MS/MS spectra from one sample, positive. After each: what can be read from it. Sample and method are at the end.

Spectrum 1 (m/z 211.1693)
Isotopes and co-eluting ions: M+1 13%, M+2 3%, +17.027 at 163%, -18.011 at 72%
81.070  13 (C6H9+); 83.049  42 (C5H7O+); 84.960  17; 88.953  21; 94.065  49
95.086  21 (C7H11+); 109.101  44 (C8H13+); 119.060  68; 121.101  19 (C9H13+ (loss of C4H10O2)); 135.117  18 (C10H15+ (loss of C3H8O2))
137.096  18 (C9H13O+ (loss of C4H10O)); 193.159  100 (C13H21O+ (loss of H2O)); 194.162  18; 195.092  24
Composition C13H23O2+; not identified further. Retention 509 s. CE 40.

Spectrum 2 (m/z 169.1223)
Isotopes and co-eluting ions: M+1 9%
67.054  12 (C5H7+); 69.070  10 (C5H9+); 71.049  49 (C4H7O+ (loss of C6H10O)); 71.086  70 (C5H11+ (loss of C5H6O2)); 72.044  12
81.070  30 (C6H9+ (loss of C4H8O2)); 83.086  10 (C6H11+ (loss of C4H6O2)); 84.960  89; 88.953  14; 89.071  14
99.080  48 (C6H11O+ (loss of C4H6O)); 128.951  18; 141.127  100 (C9H17O+ (loss of CO)); 142.132  13
Composition C10H17O2+; not identified further. Retention 510 s. CE 40.

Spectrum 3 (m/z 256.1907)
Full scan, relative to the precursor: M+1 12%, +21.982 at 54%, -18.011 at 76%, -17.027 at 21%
67.054  26 (C5H7+); 69.070  28 (C5H9+); 72.044  18; 81.070  41 (C6H9+); 83.086  23 (C6H11+)
93.070  24 (C7H9+); 95.086  72 (C7H11+); 109.101  44 (C8H13+); 119.086  23 (C9H11+); 121.101  15 (C9H13+)
123.080  15 (C8H11O+); 133.101  20 (C10H13+); 142.123  100; 175.148  31 (C13H19+ (loss of CH7NO3))
Composition C14H26NO3+; not identified further. Retention 509 s. CE 40.

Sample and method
Sample origin: Caenorhabditis elegans
Run details: treatment: heat shock; method: positive mode; extract: Unfractionated
Data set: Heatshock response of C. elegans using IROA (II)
